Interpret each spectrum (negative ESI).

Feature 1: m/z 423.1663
1. mz=57.0344 int=6 C3H5O-
2. mz=59.0138 int=7 C2H3O2-
3. mz=101.0244 int=4
4. mz=120.9964 int=4
5. mz=135.0453 int=18 C8H7O2-
6. mz=137.0246 int=7 C7H5O3-
7. mz=149.0245 int=40 C8H5O3-
8. mz=164.0480 int=100 C9H8O3-•
9. mz=165.0195 int=36 C8H5O4-
10. mz=165.0515 int=5
11. mz=173.1004 int=6
12. mz=179.0714 int=74 C10H11O3-
13. mz=180.0429 int=29 C9H8O4-•
14. mz=180.0749 int=4
15. mz=195.0664 int=67 C10H11O4-
16. mz=196.0697 int=4
17. mz=197.0455 int=4
18. mz=239.0559 int=4
-> C21H27O9-; most likely C21H28O9 as [M-H]-. No structure assigned. Estimated probability 0.97. Energy setting: 27.5.

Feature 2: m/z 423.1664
1. mz=96.9602 int=20
2. mz=109.0296 int=10 C6H5O2-
3. mz=122.0376 int=15 C7H6O2-•
4. mz=125.0247 int=12 C6H5O3-
5. mz=137.0247 int=15 C7H5O3-
6. mz=149.0246 int=46 C8H5O3-
7. mz=150.0324 int=87 C8H6O3-•
8. mz=151.0402 int=8 C8H7O3-
9. mz=164.0479 int=11 C9H8O3-•
10. mz=165.0558 int=100 C9H9O3-
11. mz=179.0350 int=22 C9H7O4-
12. mz=194.0586 int=20 C10H10O4-•
13. mz=195.0663 int=62 C10H11O4-
14. mz=208.9912 int=8
15. mz=209.0819 int=23 C11H13O4-
16. mz=225.0075 int=11
17. mz=255.0309 int=8
18. mz=375.1450 int=33 C20H23O7- loss of CH4O2
-> C21H27O9-; most likely C21H28O9 as [M-H]-. No structure assigned. Estimated probability 0.98. Energy setting: 27.5.

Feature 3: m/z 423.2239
1. mz=55.0188 int=5 C3H3O-
2. mz=57.0345 int=3
3. mz=59.0138 int=25 C2H3O2-
4. mz=71.0139 int=42 C3H3O2-
5. mz=73.0295 int=17 C3H5O2-
6. mz=83.0139 int=11 C4H3O2-
7. mz=85.0296 int=24 C4H5O2-
8. mz=89.0245 int=6 C3H5O3-
9. mz=99.0089 int=9 C4H3O3-
10. mz=101.0245 int=45 C4H5O3-
11. mz=113.0246 int=18 C5H5O3-
12. mz=159.0302 int=4 C6H7O5-
13. mz=161.0457 int=20 C6H9O5-
14. mz=291.1815 int=100 C14H27O6- loss of C5H8O4
15. mz=292.1847 int=7
16. mz=423.2236 int=7 C19H35O10- (precursor)
-> Ion formula C19H35O10-; adduct and structure open. Likely class: Fatty Acyls. Estimated probability 1.00. Energy setting: 27.5.

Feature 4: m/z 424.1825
1. mz=59.0138 int=100 C2H3O2-
2. mz=71.0138 int=75 C3H3O2-
3. mz=73.0296 int=33 C3H5O2-
4. mz=83.0138 int=14 C4H3O2-
5. mz=85.0295 int=40 C4H5O2-
6. mz=89.0245 int=20 C3H5O3-
7. mz=99.0089 int=14 C4H3O3-
8. mz=101.0244 int=64 C4H5O3-
9. mz=109.0295 int=13 C6H5O2-
10. mz=113.0247 int=32 C5H5O3-
11. mz=125.0249 int=14 C6H5O3-
12. mz=161.0457 int=29 C6H9O5-
13. mz=235.1188 int=76 C10H19O6- loss of C7H11NO5
14. mz=293.1601 int=25 C13H25O7- loss of C4H5NO4
15. mz=299.9913 int=27
16. mz=300.9981 int=27
17. mz=381.1775 int=84 C16H29O10- loss of HNCO
18. mz=407.0779 int=32
-> Level 4: C17H30NO11-. Energy setting: 27.5.

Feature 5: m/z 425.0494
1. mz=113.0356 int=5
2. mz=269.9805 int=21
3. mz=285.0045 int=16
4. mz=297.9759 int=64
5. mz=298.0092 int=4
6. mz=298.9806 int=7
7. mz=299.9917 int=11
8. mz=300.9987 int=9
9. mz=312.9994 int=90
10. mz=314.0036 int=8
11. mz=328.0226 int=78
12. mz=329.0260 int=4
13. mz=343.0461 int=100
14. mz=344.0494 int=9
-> Not annotated. Energy setting: 27.5.

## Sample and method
Source given for the study: Callistemon rigidus
MS platform: Q Exactive
Title: Reference metabolome of Callistemon rigidus, several tissues, redundant spectra removed
